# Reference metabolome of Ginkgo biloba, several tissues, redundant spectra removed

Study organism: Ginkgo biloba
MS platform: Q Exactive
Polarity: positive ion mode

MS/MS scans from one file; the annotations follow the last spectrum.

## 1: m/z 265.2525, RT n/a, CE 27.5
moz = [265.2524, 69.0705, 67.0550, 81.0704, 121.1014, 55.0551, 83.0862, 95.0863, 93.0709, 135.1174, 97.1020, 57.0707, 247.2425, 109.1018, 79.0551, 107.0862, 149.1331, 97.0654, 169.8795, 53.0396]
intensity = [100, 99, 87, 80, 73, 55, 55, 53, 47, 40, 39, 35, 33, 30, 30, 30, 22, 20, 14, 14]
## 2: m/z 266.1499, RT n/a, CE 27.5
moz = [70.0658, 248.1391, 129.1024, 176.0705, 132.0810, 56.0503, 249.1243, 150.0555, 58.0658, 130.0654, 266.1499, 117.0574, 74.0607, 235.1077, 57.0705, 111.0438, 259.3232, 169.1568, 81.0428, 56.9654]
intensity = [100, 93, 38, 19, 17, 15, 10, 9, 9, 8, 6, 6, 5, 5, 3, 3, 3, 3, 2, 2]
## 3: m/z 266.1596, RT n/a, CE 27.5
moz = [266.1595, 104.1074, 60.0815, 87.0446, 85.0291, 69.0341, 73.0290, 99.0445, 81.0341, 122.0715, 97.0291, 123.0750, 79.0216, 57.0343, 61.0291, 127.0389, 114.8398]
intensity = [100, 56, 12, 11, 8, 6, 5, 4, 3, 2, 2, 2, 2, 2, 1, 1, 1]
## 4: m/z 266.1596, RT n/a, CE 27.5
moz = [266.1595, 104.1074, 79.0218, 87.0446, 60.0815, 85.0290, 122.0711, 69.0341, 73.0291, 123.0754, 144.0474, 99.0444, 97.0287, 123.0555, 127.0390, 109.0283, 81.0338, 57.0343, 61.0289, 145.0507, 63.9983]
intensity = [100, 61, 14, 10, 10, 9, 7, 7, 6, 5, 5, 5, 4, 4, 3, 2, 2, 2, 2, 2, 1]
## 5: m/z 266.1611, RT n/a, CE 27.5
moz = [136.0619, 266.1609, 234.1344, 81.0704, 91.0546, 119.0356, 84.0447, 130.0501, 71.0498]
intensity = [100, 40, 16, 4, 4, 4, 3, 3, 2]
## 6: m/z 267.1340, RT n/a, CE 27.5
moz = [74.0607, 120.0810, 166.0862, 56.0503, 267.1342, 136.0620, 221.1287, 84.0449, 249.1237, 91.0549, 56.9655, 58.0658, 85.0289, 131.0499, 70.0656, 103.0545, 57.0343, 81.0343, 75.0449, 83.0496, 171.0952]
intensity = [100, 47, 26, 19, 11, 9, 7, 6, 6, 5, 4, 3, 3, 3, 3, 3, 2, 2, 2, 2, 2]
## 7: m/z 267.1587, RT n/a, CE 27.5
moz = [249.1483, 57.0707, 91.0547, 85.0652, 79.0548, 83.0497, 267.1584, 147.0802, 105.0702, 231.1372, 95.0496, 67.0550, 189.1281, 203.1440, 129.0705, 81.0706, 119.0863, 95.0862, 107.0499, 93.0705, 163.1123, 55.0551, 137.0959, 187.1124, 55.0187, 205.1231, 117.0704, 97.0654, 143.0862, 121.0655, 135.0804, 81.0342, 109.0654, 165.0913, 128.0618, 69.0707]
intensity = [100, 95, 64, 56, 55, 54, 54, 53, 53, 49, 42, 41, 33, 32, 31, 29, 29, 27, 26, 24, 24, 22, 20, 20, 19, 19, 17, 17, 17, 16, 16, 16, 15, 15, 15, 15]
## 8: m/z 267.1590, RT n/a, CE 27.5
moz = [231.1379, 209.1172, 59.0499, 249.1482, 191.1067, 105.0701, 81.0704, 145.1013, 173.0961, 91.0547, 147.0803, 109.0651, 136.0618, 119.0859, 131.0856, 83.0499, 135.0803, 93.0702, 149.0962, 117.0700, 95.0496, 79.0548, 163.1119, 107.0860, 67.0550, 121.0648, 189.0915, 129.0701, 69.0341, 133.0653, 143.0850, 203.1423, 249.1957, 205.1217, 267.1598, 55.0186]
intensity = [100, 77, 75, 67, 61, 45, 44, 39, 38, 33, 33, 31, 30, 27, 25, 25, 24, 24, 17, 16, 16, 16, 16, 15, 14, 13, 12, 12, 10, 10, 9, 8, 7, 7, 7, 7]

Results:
1 (265.2525): C18H33O+; most likely C18H34O2 as [M+H-H2O]+. No structure assigned.
2 (266.1499): Composition C13H20N3O3+; not identified further.
3 (266.1596): C11H24NO6+; most likely C11H24NO6 as [M]+. No structure assigned.
Chance of each structure for C11H24NO6 [M]+: C[N+](C)(C)CCOC1OC(CO)C(O)C(O)C1O: 0.49; C[N+](C)(C)CCOC1(CO)OC(CO)C(O)C1O (in silico): 0.05; none of these: 0.46
4 (266.1596): C11H24NO6+; most likely C11H24NO6 as [M]+. No structure assigned. Class: Organooxygen compounds.
Chance of each structure for C11H24NO6 [M]+: C[N+](C)(C)CCOC1OC(CO)C(O)C(O)C1O: 0.45; C[N+](C)(C)CCOCC1OC(O)C(O)C(O)C1O: 0.19; none of these: 0.36
5 (266.1611): C12H20N5O2+; most likely C12H19N5O2 as [M+H]+. No structure assigned.
6 (267.1340): [M+H]+ of C13H18N2O4: H-Thr-Phe-OH, CC(O)C(N)C(=O)NC(Cc1ccccc1)C(=O)O, or an isomer much like it. Confidence 0.92.
Chance of each structure for C13H18N2O4 [M+H]+: H-Thr-Phe-OH, CC(O)C(N)C(=O)NC(Cc1ccccc1)C(=O)O: 0.92; none of these: 0.08
7 (267.1587): Composition C15H23O4+; not identified further.
8 (267.1590): Composition C15H23O4+; not identified further. Confidence 1.00.
Chance of each structure: Dihydroartemisinin, CC1CCC2C(C)C(O)OC3OC4(C)CCC1C32OO4 as [M+H-H2O]+: 0.16; Kanshone B, CC1CC(O)C=C2C(=O)CC3OOC(C)(C)C3C21C as [M+H]+: 0.03; none of these: 0.81
